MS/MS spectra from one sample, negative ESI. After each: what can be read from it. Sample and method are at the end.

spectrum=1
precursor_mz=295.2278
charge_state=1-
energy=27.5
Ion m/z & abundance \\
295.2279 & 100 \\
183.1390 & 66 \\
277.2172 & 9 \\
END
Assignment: C18H31O3-; most likely C18H32O3 as [M-H]-. No structure assigned.
Assigned peaks: 183.1390 C11H19O2-; 277.2172 C18H29O2- (H2O lost); 295.2279 C18H31O3- precursor

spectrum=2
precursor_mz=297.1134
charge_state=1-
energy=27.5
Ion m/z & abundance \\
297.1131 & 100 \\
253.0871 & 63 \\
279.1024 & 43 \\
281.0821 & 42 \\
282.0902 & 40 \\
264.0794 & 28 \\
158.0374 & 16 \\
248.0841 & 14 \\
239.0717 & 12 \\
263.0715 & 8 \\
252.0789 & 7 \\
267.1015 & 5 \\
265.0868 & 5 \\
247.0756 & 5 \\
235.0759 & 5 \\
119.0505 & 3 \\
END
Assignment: C18H17O4-; most likely C18H18O4 as [M-H]-. No structure assigned.
Assigned peaks: 119.0505 C8H7O-; 158.0374 C10H6O2-•; 235.0759 C16H11O2- (C2H6O2 lost); 239.0717 C15H11O3- (C3H6O lost); 248.0841 C17H12O2-•; 252.0789 C16H12O3-•; 253.0871 C16H13O3- (C2H4O lost); 263.0715 C17H11O3- (CH6O lost); 264.0794 C17H12O3-•; 265.0868 C17H13O3- (CH4O lost); 279.1024 C18H15O3- (H2O lost); 281.0821 C17H13O4- (CH4 lost); 282.0902 C17H14O4-•; 297.1131 C18H17O4- precursor

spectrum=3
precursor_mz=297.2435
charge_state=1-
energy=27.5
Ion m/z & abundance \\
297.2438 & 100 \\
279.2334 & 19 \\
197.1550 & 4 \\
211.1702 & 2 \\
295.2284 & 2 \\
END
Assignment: The ion is C18H33O3-.
Assigned peaks: 197.1550 C12H21O2-; 211.1702 C13H23O2- (C5H10O lost); 279.2334 C18H31O2- (H2O lost); 297.2438 C18H33O3- precursor

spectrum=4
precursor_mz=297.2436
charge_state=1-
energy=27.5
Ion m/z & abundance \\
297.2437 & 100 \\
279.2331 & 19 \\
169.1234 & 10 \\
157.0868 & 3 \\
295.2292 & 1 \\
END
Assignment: The ion is C18H33O3-. Likely class: Fatty Acyls.
Assigned peaks: 157.0868 C8H13O3-; 169.1234 C10H17O2-; 279.2331 C18H31O2- (H2O lost); 297.2437 C18H33O3- precursor

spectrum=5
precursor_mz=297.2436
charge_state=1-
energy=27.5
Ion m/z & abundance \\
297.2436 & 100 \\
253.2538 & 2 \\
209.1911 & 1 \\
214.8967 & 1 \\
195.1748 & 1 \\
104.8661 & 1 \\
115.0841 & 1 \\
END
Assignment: The ion is C18H33O3-.
Assigned peaks: 209.1911 C14H25O- (C4H8O2 lost); 253.2538 C17H33O- (CO2 lost); 297.2436 C18H33O3- precursor

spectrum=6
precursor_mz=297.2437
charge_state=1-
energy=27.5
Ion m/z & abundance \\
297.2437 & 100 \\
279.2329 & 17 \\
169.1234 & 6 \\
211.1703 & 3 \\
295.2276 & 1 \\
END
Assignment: The ion is C18H33O3-. Likely class: Fatty Acyls.
Assigned peaks: 169.1234 C10H17O2-; 211.1703 C13H23O2- (C5H10O lost); 279.2329 C18H31O2- (H2O lost); 297.2437 C18H33O3- precursor

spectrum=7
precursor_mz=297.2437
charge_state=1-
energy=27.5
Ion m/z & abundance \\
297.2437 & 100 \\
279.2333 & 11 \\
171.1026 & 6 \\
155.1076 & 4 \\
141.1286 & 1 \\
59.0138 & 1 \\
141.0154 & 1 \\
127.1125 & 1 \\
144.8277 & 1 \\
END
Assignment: The ion is C18H33O3-. Likely class: Fatty Acyls.
Assigned peaks: 59.0138 C2H3O2-; 127.1125 C8H15O-; 141.1286 C9H17O-; 155.1076 C9H15O2-; 171.1026 C9H15O3-; 279.2333 C18H31O2- (H2O lost); 297.2437 C18H33O3- precursor

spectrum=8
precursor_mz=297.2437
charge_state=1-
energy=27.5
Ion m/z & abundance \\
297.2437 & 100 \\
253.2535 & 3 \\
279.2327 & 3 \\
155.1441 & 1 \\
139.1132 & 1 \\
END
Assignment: The ion is C18H33O3-. Likely class: Fatty Acyls.
Assigned peaks: 139.1132 C9H15O-; 155.1441 C10H19O-; 253.2535 C17H33O- (CO2 lost); 279.2327 C18H31O2- (H2O lost); 297.2437 C18H33O3- precursor

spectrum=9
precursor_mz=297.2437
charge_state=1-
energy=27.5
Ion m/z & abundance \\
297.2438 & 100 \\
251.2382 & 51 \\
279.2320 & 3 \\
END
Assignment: The ion is C18H33O3-.
Assigned peaks: 251.2382 C17H31O- (CH2O2 lost); 297.2438 C18H33O3- precursor

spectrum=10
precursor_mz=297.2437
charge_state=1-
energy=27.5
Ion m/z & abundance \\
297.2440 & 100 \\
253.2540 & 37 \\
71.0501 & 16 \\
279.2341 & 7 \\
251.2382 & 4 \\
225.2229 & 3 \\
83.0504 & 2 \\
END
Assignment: The ion is C18H33O3-. Likely class: Fatty Acyls.
Assigned peaks: 71.0501 C4H7O-; 83.0504 C5H7O-; 225.2229 C15H29O- (C3H4O2 lost); 251.2382 C17H31O- (CH2O2 lost); 253.2540 C17H33O- (CO2 lost); 279.2341 C18H31O2- (H2O lost); 297.2440 C18H33O3- precursor

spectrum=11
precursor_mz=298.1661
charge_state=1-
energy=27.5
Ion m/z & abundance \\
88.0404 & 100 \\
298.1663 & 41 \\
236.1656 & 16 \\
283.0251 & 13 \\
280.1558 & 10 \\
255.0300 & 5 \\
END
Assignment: C15H24NO5-; most likely C15H25NO5 as [M-H]-. No structure assigned. Likely class: Carboxylic acids and derivatives.
Assigned peaks: 88.0404 C3H6NO2-; 236.1656 C14H22NO2- (CH2O3 lost); 280.1558 C15H22NO4- (H2O lost); 298.1663 C15H24NO5- precursor
Ranked candidates for C15H25NO5 [M-H]-: CC(NC(=O)CCCCCCCC1CCC(=O)O1)C(=O)O (in silico): 0.13; other: 0.87

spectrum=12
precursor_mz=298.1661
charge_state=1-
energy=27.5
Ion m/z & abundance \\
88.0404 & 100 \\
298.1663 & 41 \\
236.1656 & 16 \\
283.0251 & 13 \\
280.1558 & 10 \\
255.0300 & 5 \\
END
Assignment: C15H24NO5-; most likely C15H25NO5 as [M-H]-. No structure assigned. Likely class: Carboxylic acids and derivatives.
Assigned peaks: 88.0404 C3H6NO2-; 236.1656 C14H22NO2- (CH2O3 lost); 280.1558 C15H22NO4- (H2O lost); 298.1663 C15H24NO5- precursor
Ranked candidates for C15H25NO5 [M-H]-: CC(NC(=O)CCCCCCCC1CCC(=O)O1)C(=O)O (in silico): 0.13; other: 0.87

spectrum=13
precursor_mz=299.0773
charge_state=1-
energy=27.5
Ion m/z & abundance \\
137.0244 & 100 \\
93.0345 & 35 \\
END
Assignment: C13H15O8-; most likely C13H16O8 as [M-H]-. No structure assigned. Likely class: Organooxygen compounds.
Assigned peaks: 93.0345 C6H5O-; 137.0244 C7H5O3-
Ranked candidates for C13H16O8 [M-H]-: Benzoic acid + 1O, O-Hex, O=C(O)c1ccc(OC2OC(CO)C(O)C(O)C2O)cc1: 0.15; other: 0.85

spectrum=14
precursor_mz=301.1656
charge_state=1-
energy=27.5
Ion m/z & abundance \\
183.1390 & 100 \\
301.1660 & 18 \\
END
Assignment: C15H25O6-; most likely C15H26O6 as [M-H]-. No structure assigned.
Assigned peaks: 183.1390 C11H19O2-; 301.1660 C15H25O6- precursor

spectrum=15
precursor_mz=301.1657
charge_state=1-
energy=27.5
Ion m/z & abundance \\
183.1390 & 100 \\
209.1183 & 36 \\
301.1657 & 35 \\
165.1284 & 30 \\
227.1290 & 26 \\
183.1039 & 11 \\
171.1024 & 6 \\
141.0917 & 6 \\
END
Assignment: The ion is C15H25O6-.
Assigned peaks: 141.0917 C8H13O2-; 165.1284 C11H17O-; 171.1024 C9H15O3-; 183.1039 C10H15O3-; 183.1390 C11H19O2-; 209.1183 C12H17O3- (C3H8O3 lost); 227.1290 C12H19O4- (C3H6O2 lost); 301.1657 C15H25O6- precursor

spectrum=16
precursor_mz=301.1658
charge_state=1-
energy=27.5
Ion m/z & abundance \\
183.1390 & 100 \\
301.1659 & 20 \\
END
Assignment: C15H25O6-; most likely C15H26O6 as [M-H]-. No structure assigned.
Assigned peaks: 183.1390 C11H19O2-; 301.1659 C15H25O6- precursor

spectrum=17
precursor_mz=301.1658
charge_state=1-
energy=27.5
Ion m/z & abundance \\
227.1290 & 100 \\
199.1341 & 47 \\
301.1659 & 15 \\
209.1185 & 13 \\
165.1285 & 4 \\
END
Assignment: The ion is C15H25O6-.
Assigned peaks: 165.1285 C11H17O-; 199.1341 C11H19O3-; 209.1185 C12H17O3- (C3H8O3 lost); 227.1290 C12H19O4- (C3H6O2 lost); 301.1659 C15H25O6- precursor

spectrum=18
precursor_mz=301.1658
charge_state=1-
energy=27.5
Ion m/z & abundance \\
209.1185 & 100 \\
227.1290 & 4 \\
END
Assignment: C15H25O6-; most likely C15H26O6 as [M-H]-. No structure assigned.
Assigned peaks: 209.1185 C12H17O3- (C3H8O3 lost); 227.1290 C12H19O4- (C3H6O2 lost)

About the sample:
Species named by the depositors: Astragalus membranaceus
Acquired on: Q Exactive
Study: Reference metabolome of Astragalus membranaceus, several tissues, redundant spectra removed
